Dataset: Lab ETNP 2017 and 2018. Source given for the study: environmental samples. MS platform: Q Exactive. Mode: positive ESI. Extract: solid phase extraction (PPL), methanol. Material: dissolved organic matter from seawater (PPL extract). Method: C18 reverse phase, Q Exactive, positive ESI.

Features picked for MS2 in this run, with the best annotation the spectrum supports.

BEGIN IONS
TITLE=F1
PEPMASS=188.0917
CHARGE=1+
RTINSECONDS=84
84.0444 56 C4H6NO+ loss of C4H8O3
86.0602 168 C4H8NO+ loss of C4H6O3
96.0444 158 C5H6NO+ loss of C3H8O3
111.0441 60 C6H7O2+ loss of C2H7NO2
114.0550 462 C5H8NO2+ loss of C3H6O2
126.0548 41 C6H8NO2+ loss of C2H6O2
128.0706 999 C6H10NO2+ loss of C2H4O2
146.0812 790 C6H12NO3+ loss of C2H2O
156.0656 390 C7H10NO3+ loss of CH4O
170.0810 53 C8H12NO3+ loss of H2O
188.0922 116 C8H14NO4+ (precursor)
END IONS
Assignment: Composition C8H14NO4+; not identified further. Likely class: Organooxygen compounds. (p = 1.00)

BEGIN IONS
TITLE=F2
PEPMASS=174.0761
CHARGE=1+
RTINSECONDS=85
96.0444 67 C5H6NO+ loss of C2H6O3
100.0393 443 C4H6NO2+ loss of C3H6O2
114.0550 105 C5H8NO2+ loss of C2H4O2
118.0498 41 C4H8NO3+ loss of C3H4O
128.0706 90 C6H10NO2+ loss of CH2O2
132.0655 999 C5H10NO3+ loss of C2H2O
142.0499 359 C6H8NO3+ loss of CH4O
156.0655 63 C7H10NO3+ loss of H2O
174.0764 80 C7H12NO4+ (precursor)
END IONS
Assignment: Ion C7H12NO4+, likely [M+H]+ of C7H11NO4; structure open. (p = 0.96)

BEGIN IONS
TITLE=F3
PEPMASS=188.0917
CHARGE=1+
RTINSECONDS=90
82.0289 43 C4H4NO+ loss of C4H10O3
86.0601 168 C4H8NO+ loss of C4H6O3
96.0444 153 C5H6NO+ loss of C3H8O3
114.0550 434 C5H8NO2+ loss of C3H6O2
128.0706 999 C6H10NO2+ loss of C2H4O2
146.0812 789 C6H12NO3+ loss of C2H2O
156.0655 391 C7H10NO3+ loss of CH4O
188.0919 104 C8H14NO4+ (precursor)
END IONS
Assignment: Composition C8H14NO4+; not identified further. Likely class: Organooxygen compounds. (p = 1.00)

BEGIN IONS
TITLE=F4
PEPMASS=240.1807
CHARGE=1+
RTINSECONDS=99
89.0598 468 C4H9O2+ loss of C6H17NO3
133.0862 280
151.0964 78 C6H15O4+ loss of C4H11NO
177.1125 54 C8H17O4+ loss of C2H9NO
195.1229 999 C8H19O5+ loss of C2H7N
222.1125 52
222.1486 96
223.1070 42
END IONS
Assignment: Ion C10H26NO5+, likely [M+NH4]+ of C10H22O5; structure open. Likely class: Organooxygen compounds. (p = 0.93).
Chance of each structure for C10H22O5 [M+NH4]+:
3,6,9,12-Tetraoxatetradecan-1-ol, CCOCCOCCOCCOCCO, p=0.43
other, p=0.57

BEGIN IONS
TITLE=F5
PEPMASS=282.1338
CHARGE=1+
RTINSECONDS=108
94.0654 21 C6H8N+ loss of C8H12O5
107.0859 23 C8H11+ loss of C6H9NO5
132.0807 25 C9H10N+ loss of C5H10O5
149.0962 64 C10H13O+ loss of C4H7NO4
151.0757 83 C9H11O2+ loss of C5H9NO3
160.0759 47 C10H10NO+ loss of C4H10O4
164.0708 19 C9H10NO2+ loss of C5H10O3
178.0861 133 C10H12NO2+ loss of C4H8O3
191.1065 51 C12H15O2+ loss of C2H5NO3
194.1178 82 C11H16NO2+ loss of C3H4O3
198.1129 19 C10H16NO3+ loss of C4H4O2
218.1186 38 C13H16NO2+ loss of CH2O2 + H2O
222.1129 42 C12H16NO3+ loss of C2H4O2
224.0920 148 C11H14NO4+ loss of C3H6O
236.0924 19 C12H14NO4+ loss of C2H6O
236.1285 272 C13H18NO3+ loss of CH2O2
240.1236 66 C12H18NO4+ loss of C2H2O
246.1114 19
246.1321 25
264.1241 52 C14H18NO4+ loss of H2O
264.1611 22
282.1343 999 C14H20NO5+ (precursor)
END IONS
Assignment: Ion C14H20NO5+, likely [M+H]+ of C14H19NO5; structure open. (p = 0.94).
Chance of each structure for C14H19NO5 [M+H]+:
CC(=O)C=CC=C(C)C1CNC(C(=O)O)C1CC(=O)O (in silico), p=0.22
other, p=0.78

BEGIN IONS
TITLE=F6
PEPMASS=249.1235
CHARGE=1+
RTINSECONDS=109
144.0806 56 C10H10N+ loss of C3H7NO3
158.0965 92 C11H12N+ loss of C2H5NO3
160.0756 16 C10H10NO+ loss of C3H7NO2
172.0995 83 C11H12N2+•
187.1231 350 C12H15N2+ loss of CH2O3
202.0869 67 C12H12NO2+ loss of CH5NO
203.1183 18 C12H15N2O+ loss of CH2O2
213.1022 46 C13H13N2O+ loss of 2 H2O
217.0841 14
231.0771 19
231.1131 186 C13H15N2O2+ loss of H2O
232.1345 15
249.1244 999 C13H17N2O3+ (precursor)
END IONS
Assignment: Ion C13H17N2O3+, likely [M+H]+ of C13H16N2O3; structure open. (p = 0.90)

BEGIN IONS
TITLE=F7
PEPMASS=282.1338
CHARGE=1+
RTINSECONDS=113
105.0699 25 C8H9+ loss of C6H11NO5
107.0857 26 C8H11+ loss of C6H9NO5
126.0551 23 C6H8NO2+ loss of C8H12O3
149.0964 95 C10H13O+ loss of C4H7NO4
151.0753 82 C9H11O2+ loss of C5H9NO3
160.0761 39 C10H10NO+ loss of C4H10O4
170.0816 23 C8H12NO3+ loss of C6H8O2
176.1072 26 C11H14NO+ loss of C3H6O4
178.0864 165 C10H12NO2+ loss of C4H8O3
191.1067 55 C12H15O2+ loss of C2H5NO3
194.1172 101 C11H16NO2+ loss of C3H4O3
198.1128 24 C10H16NO3+ loss of C4H4O2
218.1182 34 C13H16NO2+ loss of CH2O2 + H2O
222.1128 32 C12H16NO3+ loss of C2H4O2
224.0921 121 C11H14NO4+ loss of C3H6O
236.1283 266 C13H18NO3+ loss of CH2O2
240.1228 61 C12H18NO4+ loss of C2H2O
246.1329 28
264.0865 32
264.1239 33 C14H18NO4+ loss of H2O
264.1622 22
282.1344 999 C14H20NO5+ (precursor)
END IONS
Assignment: Ion C14H20NO5+, likely [M+H]+ of C14H19NO5; structure open. Likely class: Carboxylic acids and derivatives. (p = 0.94).
Chance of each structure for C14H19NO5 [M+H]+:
CC(=O)C=CC=C(C)C1CNC(C(=O)O)C1CC(=O)O (in silico), p=0.22
other, p=0.78

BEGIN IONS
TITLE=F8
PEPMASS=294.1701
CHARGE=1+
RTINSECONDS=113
76.9537 6
84.0810 8 C5H10N+
85.0288 6 C4H5O2+
120.0808 7 C8H10N+ loss of C8H14O4
124.0761 8 C7H10NO+ loss of C9H14O3
168.9162 7
188.1076 7 C12H14NO+ loss of C4H10O3
204.1035 9
206.1180 10 C12H16NO2+ loss of C4H8O2
220.0974 11 C12H14NO3+ loss of C4H10O
234.1120 14 C13H16NO3+ loss of C3H8O
234.1492 23 C14H20NO2+ loss of C2H4O2
248.0911 15
258.1479 10
266.1021 7
276.0856 9
276.1254 20
276.1603 18 C16H22NO3+ loss of H2O
277.1188 16
294.1708 999 C16H24NO4+ (precursor)
END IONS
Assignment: Composition C16H24NO4+; not identified further. (p = 0.99)

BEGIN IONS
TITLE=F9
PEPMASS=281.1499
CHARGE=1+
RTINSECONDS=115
122.0714 35
123.0793 64
140.0709 10 C7H10NO2+ loss of C7H11NO2
174.0917 10 C11H12NO+ loss of C3H9NO3
182.0820 11 C9H12NO3+ loss of C5H9NO
189.1028 13 C11H13N2O+ loss of C3H8O3
218.0828 13
235.1082 17 C12H15N2O3+ loss of C2H6O
245.1291 196 C14H17N2O2+ loss of 2 H2O
249.0861 12
263.1042 42
263.1395 240 C14H19N2O3+ loss of H2O
264.0870 13
281.1510 999 C14H21N2O4+ (precursor)
END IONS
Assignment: Composition C14H21N2O4+; not identified further. (p = 0.99).
Chance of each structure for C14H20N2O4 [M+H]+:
NCCCC(NC(Cc1ccccc1)C(=O)O)C(=O)O, p=0.15
2,5-bis(propylamino)terephthalic acid, CCCNc1cc(C(=O)O)c(NCCC)cc1C(=O)O, p=0.09
other, p=0.76

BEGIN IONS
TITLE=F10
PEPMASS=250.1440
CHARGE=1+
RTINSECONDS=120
86.0602 6 C4H8NO+ loss of C10H12O2
98.0603 11 C5H8NO+ loss of C9H12O2
140.0708 7 C7H10NO2+ loss of C7H10O
160.1128 6 C11H14N+ loss of C3H6O3
162.0915 8 C10H12NO+ loss of C4H8O2
176.1070 13 C11H14NO+ loss of C3H6O2
177.1138 6
179.9937 6
184.1759 6
188.1075 9 C12H14NO+ loss of C2H6O2
190.0868 14 C11H12NO2+ loss of C3H8O
190.1226 21 C12H16NO+ loss of C2H4O2
202.1945 6
204.1027 12 C12H14NO2+ loss of C2H6O
204.1383 12 C13H18NO+ loss of CH2O2
206.1178 12 C12H16NO2+ loss of C2H4O
214.1594 10
222.0403 31
232.0972 44
232.1337 50 C14H18NO2+ loss of H2O
233.0983 7
250.1442 999 C14H20NO3+ (precursor)
END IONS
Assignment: Composition C14H20NO3+; not identified further. (p = 1.00)

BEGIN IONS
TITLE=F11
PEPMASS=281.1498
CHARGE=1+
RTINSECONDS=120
122.0713 22
123.0793 55
136.0754 17 C8H10NO+ loss of C6H11NO3
245.1287 269 C14H17N2O2+ loss of 2 H2O
263.1037 21
263.1392 207 C14H19N2O3+ loss of H2O
281.1499 999 C14H21N2O4+ (precursor)
END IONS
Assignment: Composition C14H21N2O4+; not identified further. (p = 1.00)

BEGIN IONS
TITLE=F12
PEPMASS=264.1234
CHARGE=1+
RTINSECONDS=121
150.1282 17 C10H16N+ loss of C4H2O4
160.1119 26 C11H14N+ loss of C3H4O4
178.0864 10 C10H12NO2+ loss of C4H6O2
196.0970 28 C10H14NO3+ loss of C4H4O
200.1071 10 C13H14NO+ loss of CH2O2 + H2O
202.1241 10
203.0947 11
204.1028 8 C12H14NO2+ loss of C2H4O2
204.1385 16
214.1080 8 C10H16NO4+ loss of C4H2
218.0824 8
218.1177 53 C13H16NO2+ loss of CH2O2
219.1134 8
220.1338 14 C13H18NO2+ loss of CO2
222.1128 16 C12H16NO3+ loss of C2H2O
228.1023 12 C14H14NO2+ loss of 2 H2O
231.1137 8
236.1288 11 C13H18NO3+ loss of CO
246.0880 10
246.1129 158 C14H16NO3+ loss of H2O
246.1364 24
264.1237 999 C14H18NO4+ (precursor)
END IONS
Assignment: Composition C14H18NO4+; not identified further. (p = 1.00)

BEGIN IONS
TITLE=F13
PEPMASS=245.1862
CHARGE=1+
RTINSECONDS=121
83.0856 41 C6H11+ loss of C6H14N2O3
100.1122 999 C6H14N+ loss of C6H11NO3
117.1386 84 C6H17N2+ loss of C6H8O3
209.1651 223 C12H21N2O+ loss of 2 H2O
227.1756 106 C12H23N2O2+ loss of H2O
245.1864 996 C12H25N2O3+ (precursor)
END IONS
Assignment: Ion C12H25N2O3+, likely [M+H]+ of C12H24N2O3; structure open. (p = 0.99).
Chance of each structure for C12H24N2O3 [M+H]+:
6-(6-aminohexylamino)-6-oxohexanoic acid, NCCCCCCNC(=O)CCCCC(=O)O (in silico), p=0.22
other, p=0.78

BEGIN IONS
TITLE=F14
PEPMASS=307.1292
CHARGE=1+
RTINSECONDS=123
85.0283 24 C4H5O2+
111.0439 21 C6H7O2+ loss of C9H12N2O3
127.0399 18 C6H7O3+ loss of C9H12N2O2
137.0963 16 C9H13O+ loss of C6H6N2O4
145.1016 16 C11H13+ loss of C4H6N2O5
181.1346 17
201.0899 19
218.1185 29 C13H16NO2+ loss of C2H3NO3
229.0970 59 C13H13N2O2+ loss of C2H6O3
243.1123 23 C14H15N2O2+ loss of CH2O2 + H2O
244.0975 22 C14H14NO3+ loss of CH5NO2
245.1282 68 C14H17N2O2+ loss of CH2O3
247.0709 15 C12H11N2O4+ loss of C3H8O
248.1311 16
261.1235 49 C14H17N2O3+ loss of CH2O2
263.1402 37
266.1132 18
271.1079 19 C15H15N2O3+ loss of 2 H2O
289.0840 39
289.1188 321 C15H17N2O4+ loss of H2O
289.1556 59
307.1301 999 C15H19N2O5+ (precursor)
END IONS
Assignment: Composition C15H19N2O5+; not identified further. (p = 1.00)

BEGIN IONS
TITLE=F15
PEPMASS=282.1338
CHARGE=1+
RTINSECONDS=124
126.0551 37 C6H8NO2+ loss of C8H12O3
149.0965 105 C10H13O+ loss of C4H7NO4
151.0759 92 C9H11O2+ loss of C5H9NO3
176.1072 37 C11H14NO+ loss of C3H6O4
178.0867 183 C10H12NO2+ loss of C4H8O3
191.1066 59 C12H15O2+ loss of C2H5NO3
194.1177 139 C11H16NO2+ loss of C3H4O3
206.0814 37 C11H12NO3+ loss of C3H8O2
218.1183 43 C13H16NO2+ loss of CH2O2 + H2O
222.1129 53 C12H16NO3+ loss of C2H4O2
222.1492 56
224.0922 148 C11H14NO4+ loss of C3H6O
236.1282 306 C13H18NO3+ loss of CH2O2
237.1239 38
240.1235 57 C12H18NO4+ loss of C2H2O
246.1328 176
264.0876 83
264.1208 49
264.1420 102
264.1633 50
265.1189 51
282.1346 999 C14H20NO5+ (precursor)
END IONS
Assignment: Ion C14H20NO5+, likely [M+H]+ of C14H19NO5; structure open. (p = 0.91).
Chance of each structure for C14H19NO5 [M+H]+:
CC(=O)C=CC=C(C)C1CNC(C(=O)O)C1CC(=O)O (in silico), p=0.22
other, p=0.78

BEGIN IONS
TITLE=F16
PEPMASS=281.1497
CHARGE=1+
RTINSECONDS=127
123.0793 11
136.0754 13 C8H10NO+ loss of C6H11NO3
245.1287 276 C14H17N2O2+ loss of 2 H2O
263.1045 21
263.1389 223 C14H19N2O3+ loss of H2O
281.1498 999 C14H21N2O4+ (precursor)
END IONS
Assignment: Composition C14H21N2O4+; not identified further. (p = 0.99).
Chance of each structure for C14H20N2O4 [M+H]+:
NCCCC(NC(Cc1ccccc1)C(=O)O)C(=O)O, p=0.16
2,5-bis(propylamino)terephthalic acid, CCCNc1cc(C(=O)O)c(NCCC)cc1C(=O)O, p=0.09
other, p=0.75

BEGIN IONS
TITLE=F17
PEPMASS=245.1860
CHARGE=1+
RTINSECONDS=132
100.1121 936 C6H14N+ loss of C6H11NO3
117.1387 64 C6H17N2+ loss of C6H8O3
209.1649 217 C12H21N2O+ loss of 2 H2O
227.1754 110 C12H23N2O2+ loss of H2O
245.1862 999 C12H25N2O3+ (precursor)
END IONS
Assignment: Ion C12H25N2O3+, likely [M+H]+ of C12H24N2O3; structure open. (p = 0.99).
Chance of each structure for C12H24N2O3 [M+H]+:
6-(6-aminohexylamino)-6-oxohexanoic acid, NCCCCCCNC(=O)CCCCC(=O)O (in silico), p=0.22
other, p=0.78

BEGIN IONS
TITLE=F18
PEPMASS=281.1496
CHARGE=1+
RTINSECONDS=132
136.0617 15
162.0406 15
165.1127 12 C7H17O4+ loss of C7H4N2
182.0809 11 C9H12NO3+ loss of C5H9NO
192.1018 9 C11H14NO2+ loss of C3H7NO2
207.1127 16 C11H15N2O2+ loss of C3H6O2
220.0600 11
235.1077 12 C12H15N2O3+ loss of C2H6O
236.0916 13 C12H14NO4+ loss of C2H7N
237.1219 9
245.1287 220 C14H17N2O2+ loss of 2 H2O
263.1036 35
263.1387 204 C14H19N2O3+ loss of H2O
264.1227 15 C14H18NO4+ loss of NH3
281.1496 999 C14H21N2O4+ (precursor)
END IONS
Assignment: Composition C14H21N2O4+; not identified further. (p = 0.99).
Chance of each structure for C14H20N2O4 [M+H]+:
NCCCC(NC(Cc1ccccc1)C(=O)O)C(=O)O, p=0.16
2,5-bis(propylamino)terephthalic acid, CCCNc1cc(C(=O)O)c(NCCC)cc1C(=O)O, p=0.09
other, p=0.75

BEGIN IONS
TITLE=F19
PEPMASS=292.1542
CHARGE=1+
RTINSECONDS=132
96.0807 58 C6H10N+ loss of C10H12O4
110.0963 23 C7H12N+ loss of C9H10O4
119.0855 9 C9H11+ loss of C7H11NO4
122.0601 9 C7H8NO+ loss of C9H14O3
143.0857 9 C11H11+ loss of C5H11NO4
162.0917 14 C10H12NO+ loss of C6H10O3
175.0867 13
176.1067 10 C11H14NO+ loss of C5H8O3
191.0700 10 C11H11O3+ loss of C5H11NO
218.1176 8 C13H16NO2+ loss of C3H6O2
221.0930 9
228.1388 19 C15H18NO+ loss of CH2O2 + H2O
232.1340 13 C14H18NO2+ loss of C2H4O2
246.1137 10
246.1489 17 C15H20NO2+ loss of CH2O2
248.1285 9 C14H18NO3+ loss of C2H4O
256.1343 20
274.0821 9
274.1109 18
274.1434 168 C16H20NO3+ loss of H2O
275.1403 13
292.1551 999 C16H22NO4+ (precursor)
END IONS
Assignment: Ion C16H22NO4+, likely [M+H]+ of C16H21NO4; structure open. (p = 0.91).
Chance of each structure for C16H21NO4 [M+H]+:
O=C1CC2CC3C(=O)C4(O)N5CCCC13C4(C2)C(O)CC5, p=0.18
O=C1C=C2C(O)(CCCN3CCC4=CCC(O)CC423)CO1, p=0.12
other, p=0.70

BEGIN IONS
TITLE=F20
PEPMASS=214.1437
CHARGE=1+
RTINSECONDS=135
86.0964 58 C5H12N+ loss of C6H8O3
88.0391 38 C3H6NO2+ loss of C8H14O
93.0698 39 C7H9+ loss of C4H11NO3
95.0491 124 C6H7O+ loss of C5H13NO2
95.0853 25 C7H11+ loss of C4H9NO3
105.0698 31 C8H9+ loss of C3H11NO3
119.0856 176 C9H11+ loss of C2H9NO3
133.1012 89 C10H13+ loss of CH7NO3
136.1121 261 C9H14N+ loss of C2H6O3
140.0701 26 C7H10NO2+ loss of C4H10O
141.0005 146
142.0863 61 C7H12NO2+ loss of C4H8O
154.0861 28 C8H12NO2+ loss of C3H8O
154.1227 144 C9H16NO+ loss of C2H4O2
158.0272 82
168.1380 40 C10H18NO+ loss of CH2O2
178.1224 55 C11H16NO+ loss of 2 H2O
186.1489 29 C10H20NO2+ loss of CO
196.0245 54
196.0965 34
196.1330 274 C11H18NO2+ loss of H2O
214.1435 999 C11H20NO3+ (precursor)
END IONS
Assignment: Composition C11H20NO3+; not identified further. (p = 1.00)

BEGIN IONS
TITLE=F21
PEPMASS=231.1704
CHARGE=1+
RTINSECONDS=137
86.0965 533 C5H12N+ loss of C6H11NO3
87.0805 76 C5H11O+ loss of C6H12N2O2
100.0757 112 C5H10NO+ loss of C6H13NO2
104.1070 76 C5H14NO+ loss of C6H9NO2
111.0441 108 C6H7O2+ loss of C5H16N2O
114.0913 56 C6H12NO+ loss of C5H11NO2
128.0706 205 C6H10NO2+ loss of C5H13NO
140.0706 57
168.1384 132 C10H18NO+ loss of CH5NO2
186.1489 237 C10H20NO2+ loss of CH3NO
196.1332 430 C11H18NO2+ loss of H2O + NH3
214.1438 999 C11H20NO3+ loss of NH3
231.1709 145 C11H23N2O3+ (precursor)
END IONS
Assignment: Ion C11H23N2O3+, likely [M+H]+ of C11H22N2O3; structure open. Likely class: Fatty Acyls. (p = 0.73).
Chance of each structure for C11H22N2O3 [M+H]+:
NC(=O)CCCCC(=O)NCCCCCO (in silico), p=0.14
other, p=0.86

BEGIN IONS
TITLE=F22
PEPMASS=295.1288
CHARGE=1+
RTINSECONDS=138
189.0912 48 C12H13O2+ loss of C2H6N2O3
190.0873 33 C11H12NO2+ loss of C3H7NO3
195.0761 30 C9H11N2O3+ loss of C5H8O2
216.1020 32 C13H14NO2+ loss of CH5NO3
219.0572 73
221.1292 49 C12H17N2O2+ loss of C2H2O3
231.1142 38
232.0956 36
233.1295 141 C13H17N2O2+ loss of CH2O3
235.1087 36 C12H15N2O3+ loss of C2H4O2
236.0914 33 C12H14NO4+ loss of C2H5NO
249.0878 31 C12H13N2O4+ loss of C2H6O
249.1246 150
250.1066 40 C13H16NO4+ loss of CH3NO
251.1388 69 C13H19N2O3+ loss of CO2
259.1093 42
263.1031 50 C13H15N2O4+ loss of CH4O
277.0856 29
277.1187 452 C14H17N2O4+ loss of H2O
277.1551 88
278.1033 58 C14H16NO5+ loss of NH3
295.1296 999 C14H19N2O5+ (precursor)
END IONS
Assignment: Composition C14H19N2O5+; not identified further. (p = 1.00)

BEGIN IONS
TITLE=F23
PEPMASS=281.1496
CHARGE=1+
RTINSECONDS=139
163.0867 30 C9H11N2O+ loss of C5H10O3
179.1184 20 C10H15N2O+ loss of C4H6O3
182.0811 21 C9H12NO3+ loss of C5H9NO
193.1334 53 C11H17N2O+ loss of C3H4O3
207.1130 24 C11H15N2O2+ loss of C3H6O2
217.0990 15
217.1336 31 C13H17N2O+ loss of CH2O2 + H2O
218.0817 16 C12H12NO3+ loss of C2H9NO
219.1493 33 C13H19N2O+ loss of CH2O3
220.0976 15 C12H14NO3+ loss of C2H7NO
221.1301 14
227.1187 14 C14H15N2O+ loss of 3 H2O
235.1082 19 C12H15N2O3+ loss of C2H6O
235.1452 18 C13H19N2O2+ loss of CH2O2
236.0918 19 C12H14NO4+ loss of C2H7N
237.1238 32 C12H17N2O3+ loss of C2H4O
245.1288 103 C14H17N2O2+ loss of 2 H2O
263.1031 64
263.1394 226 C14H19N2O3+ loss of H2O
264.0849 17
264.1228 29 C14H18NO4+ loss of NH3
281.1507 999 C14H21N2O4+ (precursor)
END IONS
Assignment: Composition C14H21N2O4+; not identified further. (p = 0.97)

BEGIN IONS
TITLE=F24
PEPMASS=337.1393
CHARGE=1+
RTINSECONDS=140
124.0755 24 C7H10NO+
125.0595 17 C7H9O2+
147.0805 19 C10H11O+ loss of C6H10N2O5
162.0923 16 C10H12NO+ loss of C6H9NO5
205.0980 17 C11H13N2O2+ loss of C5H8O4
258.1123 22 C15H16NO3+ loss of CH5NO3
259.0727 15
259.1089 19
273.1239 25 C15H17N2O3+ loss of CH2O2 + H2O
275.1389 51 C15H19N2O3+ loss of CH2O3
277.1184 30 C14H17N2O4+ loss of C2H4O2
287.1020 30 C15H15N2O4+ loss of CH6O2
291.1343 36 C15H19N2O4+ loss of CH2O2
293.1497 34 C15H21N2O4+ loss of CO2
296.1134 16 C14H18NO6+ loss of C2H3N
301.1186 84 C16H17N2O4+ loss of 2 H2O
305.1134 47 C15H17N2O5+ loss of CH4O
319.0912 47
319.1281 296 C16H19N2O5+ loss of H2O
319.1631 32
320.1148 36
337.1400 999 C16H21N2O6+ (precursor)
END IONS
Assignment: Ion C16H21N2O6+, likely [M+H]+ of C16H20N2O6; structure open. (p = 0.75)

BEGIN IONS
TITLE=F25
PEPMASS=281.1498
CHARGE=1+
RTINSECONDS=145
110.0605 11 C6H8NO+ loss of C8H13NO3
119.0855 12 C9H11+ loss of C5H10N2O4
124.0755 41 C7H10NO+ loss of C7H11NO3
136.0620 26
176.1072 14 C11H14NO+ loss of C3H7NO3
179.1183 18 C10H15N2O+ loss of C4H6O3
193.1336 71 C11H17N2O+ loss of C3H4O3
207.1129 29 C11H15N2O2+ loss of C3H6O2
217.1342 21 C13H17N2O+ loss of CH2O2 + H2O
219.1483 35 C13H19N2O+ loss of CH2O3
220.0973 17 C12H14NO3+ loss of C2H7NO
221.1287 14 C12H17N2O2+ loss of C2H4O2
227.1181 11 C14H15N2O+ loss of 3 H2O
235.1094 15
235.1448 30 C13H19N2O2+ loss of CH2O2
237.1243 33 C12H17N2O3+ loss of C2H4O
245.1287 119 C14H17N2O2+ loss of 2 H2O
263.1036 56
263.1394 222 C14H19N2O3+ loss of H2O
264.0878 16
264.1234 21 C14H18NO4+ loss of NH3
281.1506 999 C14H21N2O4+ (precursor)
END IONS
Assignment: Composition C14H21N2O4+; not identified further. (p = 0.97)
